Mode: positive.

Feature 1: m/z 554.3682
81.070 32 C6H9+
93.069 38 C7H9+
95.049 31 C6H7O+
105.069 51 C8H9+
107.085 71 C8H11+
109.099 36
119.084 37
125.096 100 C8H13O+
131.085 41 C10H11+
133.099 50
143.084 34
145.102 65 C11H13+
147.114 41
149.096 66 C10H13O+
157.098 33
159.116 44 C12H15+
171.117 27 C13H15+
173.132 31 C13H17+
Identity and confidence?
Likely formula C30H48O8 ([M+NH4]+, ion C30H52NO8+). Retention time: 256 s.
Ranked candidates for C30H48O8 [M+NH4]+: Pladienolide B, CCC(O)C(C)C1OC1CC(C)C=CC=C(C)C1OC(=O)CC(O)CCC(C)(O)C(OC(C)=O)C=CC1C 0.17; other 0.83

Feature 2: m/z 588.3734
93.069 74 C7H9+
95.086 79 C7H11+
105.070 90 C8H9+
107.086 100 C8H11+
109.065 49 C7H9O+
109.103 69
119.084 53
123.081 47 C8H11O+
125.097 68 C8H13O+
131.089 57
133.103 75
135.082 44 C9H11O+
145.100 90
147.115 97
151.115 55
157.101 75 C12H13+
159.116 73 C12H15+
588.373 95 C30H54NO10+ precursor
What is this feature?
Composition C30H54NO10+; not identified further. Retention time: 257 s.

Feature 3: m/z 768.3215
105.033 31 C7H5O+
253.117 17
281.151 41
291.139 27 C20H19O2+
299.164 40 C19H23O3+
309.149 70 C20H21O3+
327.159 80 C20H23O4+
341.173 23 C21H25O4+
345.169 29 C20H25O5+
359.185 19 C21H27O5+
369.168 31 C22H25O5+
387.177 65 C29H23O+
429.190 52 C24H29O7+
447.198 60 C24H31O8+
491.203 19 C29H31O7+
507.221 100 C26H35O10+
569.239 16 C31H37O10+
629.263 24
Identity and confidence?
Composition C40H50NO14+; not identified further. Retention time: 258 s.

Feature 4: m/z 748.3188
105.033 17 C7H5O+
263.143 13 C19H19O+
281.152 41 C19H21O2+
291.138 14 C20H19O2+
299.163 16 C19H23O3+
309.147 47 C20H21O3+
327.158 34 C20H23O4+
341.176 18 C21H25O4+
369.167 36 C22H25O5+
387.175 18 C29H23O+
401.196 20 C23H29O6+
429.187 32
489.209 13 C26H33O9+
549.232 14 C28H37O11+
609.252 49 C30H41O13+
671.271 22 C35H43O13+
713.278 100 C37H45O14+
714.289 24 C37H46O14+•
What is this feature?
Composition C37H50NO15+; not identified further. Class: Carboxylic acids and derivatives. Retention time: 273 s.

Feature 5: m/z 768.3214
105.033 25 C7H5O+
267.136 12
281.153 48 C19H21O2+
291.139 22 C20H19O2+
299.164 20 C19H23O3+
309.148 70 C20H21O3+
327.158 65 C20H23O4+
345.169 16 C20H25O5+
359.183 11 C21H27O5+
369.169 44 C22H25O5+
387.178 51 C22H27O6+
429.189 25 C24H29O7+
447.197 70
489.211 11 C26H33O9+
507.223 100 C26H35O10+
569.238 20 C31H37O10+
629.254 28
733.281 21 C40H45O13+
Best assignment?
Composition C40H50NO14+; not identified further. Retention time: 272 s.

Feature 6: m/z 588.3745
81.069 66 C6H9+
91.055 80 C7H7+
93.069 100 C7H9+
95.048 67 C6H7O+
95.084 58 C7H11+
105.032 51
105.070 76 C8H9+
107.086 93 C8H11+
109.066 41 C7H9O+
119.087 52
125.097 54 C8H13O+
131.086 65 C10H11+
133.100 81 C10H13+
135.081 54 C9H11O+
145.099 50
147.117 35 C11H15+
159.118 44
329.171 53
Annotation?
Composition C30H54NO10+; not identified further. Retention time: 273 s.

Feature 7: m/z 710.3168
105.033 20 C7H5O+
233.080 10 C13H13O4+
265.157 12 C19H21O+
283.167 28
293.152 27 C20H21O2+
301.177 12
311.164 100 C20H23O3+
312.166 10
329.172 70 C20H25O4+
343.191 10 C21H27O4+
353.175 14 C22H25O4+
371.185 35 C22H27O5+
389.193 26 C29H25O+
431.204 21 C24H31O7+
433.200 12 C27H29O5+
449.215 60 C24H33O8+
450.217 11
553.243 11 C31H37O9+
Which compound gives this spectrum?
Likely formula C38H44O12 ([M+NH4]+, ion C38H48NO12+). Retention time: 264 s.

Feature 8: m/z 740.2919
105.033 16 C7H5O+
173.059 14
175.075 22 C11H11O2+
191.070 13 C11H11O3+
201.053 22 C12H9O3+
219.064 15 C12H11O4+
233.080 12
295.131 18 C19H19O3+
313.142 22 C19H21O4+
341.136 55 C20H21O5+
359.148 61 C20H23O6+
373.163 11
383.147 11
401.159 33 C22H25O7+
419.169 16
479.189 100 C24H31O10+
480.191 16
601.227 28
Best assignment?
Tentative: Kansuinine B (C38H42O14, [M+NH4]+), C=C1C(OC(=O)c2ccccc2)C(O)C(=O)C(C)(C)C2OC2C(C)C(=O)C2(OC(C)=O)C(C1OC(=O)c1ccccc1)C(OC(C)=O)C(C)(O)C2O, or a close isomer. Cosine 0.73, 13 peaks. Retention time: 263 s.

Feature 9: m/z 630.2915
187.075 13 C12H11O2+
205.086 15 C12H13O3+
233.080 8 C13H13O4+
265.106 29 C14H17O5+
265.157 11 C19H21O+
283.168 29 C19H23O2+
293.153 13 C20H21O2+
301.179 12 C19H25O3+
311.164 41 C20H23O3+
325.128 20 C16H21O7+
329.172 24 C20H25O4+
343.190 9 C21H27O4+
353.174 9 C22H25O4+
367.139 10 C18H23O8+
371.184 24 C22H27O5+
431.203 11 C24H31O7+
491.228 100 C26H35O9+
492.230 17
Annotation?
Likely formula C33H40O11 ([M+NH4]+, ion C33H44NO11+). Class: Prenol lipids. Retention time: 281 s.

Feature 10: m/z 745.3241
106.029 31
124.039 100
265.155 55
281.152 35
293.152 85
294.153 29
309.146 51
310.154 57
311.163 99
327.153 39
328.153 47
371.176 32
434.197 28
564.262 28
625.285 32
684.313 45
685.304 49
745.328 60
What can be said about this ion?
Unassigned. Retention time: 282 s.

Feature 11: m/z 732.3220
105.033 47 C7H5O+
265.156 29
283.169 34 C19H23O2+
293.153 100 C20H21O2+
311.164 75 C20H23O3+
329.178 17 C23H23NO+•
353.174 47 C22H25O4+
371.183 32 C22H27O5+
413.191 31
431.204 22 C24H31O7+
473.214 29 C26H33O8+
475.209 39 C29H31O6+
493.222 14 C29H33O7+
533.230 13
535.228 20 C31H35O8+
595.248 20
655.274 43 C35H43O12+
732.323 15 C37H50NO14+ precursor
Annotation?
Composition C37H50NO14+; not identified further. Retention time: 274 s.

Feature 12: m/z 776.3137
106.028 22 C6H4NO+
124.038 48 C6H6NO2+
265.159 22 C19H21O+
293.154 30 C20H21O2+
311.163 36 C20H23O3+
353.173 17 C22H25O4+
371.184 22 C22H27O5+
416.187 18 C26H26NO4+
434.197 24 C26H28NO5+
476.206 50 C28H30NO6+
494.217 34 C28H32NO7+
536.228 78 C30H34NO8+
537.227 13
554.236 23
596.246 35
656.268 37 C34H42NO12+
716.289 100 C36H46NO14+
717.294 25
What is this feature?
Likely formula C38H49NO16 ([M+H]+, ion C38H50NO16+). Retention time: 243 s.

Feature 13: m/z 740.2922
105.033 18 C7H5O+
123.081 13 C8H11O+
173.059 16
175.075 28 C11H11O2+
191.070 20 C11H11O3+
201.054 27 C12H9O3+
219.065 17 C12H11O4+
233.081 13
295.132 21 C19H19O3+
313.142 24 C19H21O4+
341.137 69 C20H21O5+
359.149 70 C20H23O6+
383.150 13
401.158 40 C22H25O7+
419.170 21
479.191 100 C24H31O10+
480.193 16
601.226 31
What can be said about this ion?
Level 3: C38H42O14 | [M+NH4]+ | Kansuinine B or isomer | C12(OC(C)=O)C(=O)C(C)C3OC3C(C)(C)C(=O)C(O)C(OC(=O)c3ccccc3)C(=C)C(OC(=O)c3ccccc3)C1C(OC(C)=O)C(C)(O)C2O. (Carboxylic acids and derivatives). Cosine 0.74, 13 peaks. Retention time: 279 s.

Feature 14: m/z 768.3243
105.032 36
181.124 15
253.157 12 C18H21O+
263.145 17 C19H19O+
281.149 47
299.168 22 C22H21N+•
309.148 94 C20H21O3+
327.154 92
341.174 15 C21H25O4+
359.178 18 C28H23+
369.165 46 C29H21+
387.182 50
429.188 43 C24H29O7+
447.198 48 C24H31O8+
489.214 15
507.221 100 C26H35O10+
551.230 12
629.253 17
Best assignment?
Composition C40H50NO14+; not identified further. Retention time: 244 s.

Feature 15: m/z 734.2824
105.033 36 C7H5O+
124.038 71 C6H6NO2+
253.158 21 C18H21O+
281.152 59 C19H21O2+
299.162 60 C19H23O3+
309.145 43
327.157 54 C20H23O4+
341.172 37 C21H25O4+
418.146 31 C28H20NO3+
446.142 41
489.208 27
510.208 27 C25H34O11+•
542.237 25 C29H36NO9+
570.233 30 C30H36NO10+
584.247 45
612.242 38 C32H38NO11+
692.270 35 C37H42NO12+
734.280 100 C39H44NO13+ precursor
Best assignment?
Likely formula C39H43NO13 ([M+H]+, ion C39H44NO13+). Retention time: 253 s.

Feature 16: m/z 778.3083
105.033 27 C7H5O+
124.038 100 C6H6NO2+
171.116 14 C13H15+
265.160 30 C19H21O+
283.169 23 C19H23O2+
293.152 62 C20H21O2+
311.160 69
329.173 19 C20H25O4+
353.170 40
371.186 25 C22H27O5+
413.193 32
431.209 17
494.218 15 C28H32NO7+
536.226 23 C30H34NO8+
554.233 22
656.270 12 C34H42NO12+
718.276 15
778.301 35 C41H48NO14+ precursor
Best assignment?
Likely formula C41H47NO14 ([M+H]+, ion C41H48NO14+). Retention time: 270 s.
Ranked candidates for C41H47NO14 [M+H]+: Kansuinin e, C=C1C(OC(C)=O)C(OC(=O)c2ccccc2)C(OC(=O)c2cccnc2)C(C)(C)C2OC2C(C)C(=O)C2(OC(C)=O)CC(C)C(OC(C)=O)C2C1OC(C)=O 0.10; other 0.90

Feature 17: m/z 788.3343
281.149 17
309.145 38
327.156 39
369.168 68 C22H25O5+
387.178 48 C22H27O6+
401.195 13 C23H29O6+
411.179 33 C24H27O6+
429.190 100 C24H29O7+
447.197 32
471.200 87 C26H31O8+
489.210 87 C26H33O9+
531.216 76
549.232 71 C28H37O11+
573.225 25 C22H39NO16+•
591.243 40 C30H39O12+
633.251 13 C24H43NO18+•
651.263 52 C32H43O14+
711.282 31 C34H47O16+
Annotation?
Composition C36H54NO18+; not identified further. Retention time: 244 s.

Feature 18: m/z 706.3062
105.034 84 C7H5O+
175.075 21 C11H11O2+
281.155 32 C19H21O2+
299.162 31 C19H23O3+
309.147 60 C20H21O3+
327.157 100 C20H23O4+
345.165 42 C27H21+
369.162 22 C29H21+
387.180 96 C22H27O6+
429.195 24 C17H33O12+
447.201 39 C24H31O8+
491.207 27
507.216 35
509.216 83 C29H33O8+
551.231 21 C24H39O14+
569.231 29
611.243 26
629.264 38 C33H41O12+
Identity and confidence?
Composition C35H48NO14+; not identified further. Retention time: 263 s.

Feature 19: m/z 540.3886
81.070 36 C6H9+
93.069 30 C7H9+
105.070 49 C8H9+
107.085 95 C8H11+
109.099 31
119.084 41
121.101 36 C9H13+
125.095 100 C8H13O+
133.101 42 C10H13+
135.117 32 C10H15+
143.087 38 C11H11+
143.107 30 C8H15O2+
147.117 53 C11H15+
157.100 38 C12H13+
159.116 41 C12H15+
183.115 31
185.133 36 C14H17+
187.147 31 C14H19+
Annotation?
Likely formula C30H50O7 ([M+NH4]+, ion C30H54NO7+). Retention time: 273 s.

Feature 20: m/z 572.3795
81.070 58 C6H9+
93.070 64 C7H9+
95.050 49
95.083 56
105.071 76 C8H9+
107.085 100 C8H11+
109.101 51 C8H13+
119.084 45
121.100 50 C9H13+
125.096 55 C8H13O+
131.084 79
133.101 72 C10H13+
135.115 49
145.101 78 C11H13+
147.116 48 C11H15+
157.101 38 C12H13+
159.118 61 C12H15+
171.117 54 C13H15+
Best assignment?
Level 3: related to the [M+NH4]+ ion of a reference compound, C=C1C(OC2OC(CO)C(O)C(O)C2O)CC2C(C)(C)C(O)CCC2(C)C1CCC(C)=CCO, with +C4H6O (+70.0419 Da). Ion C30H54NO9+, neutral C30H50O9. The link is tentative. Retention time: 254 s.

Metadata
Organism: Euphorbia cyparissias
Acquired on: Maxis II q-TOF
Preparation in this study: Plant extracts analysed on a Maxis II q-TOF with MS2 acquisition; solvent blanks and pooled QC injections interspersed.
Dataset: Various plant parts
MassIVE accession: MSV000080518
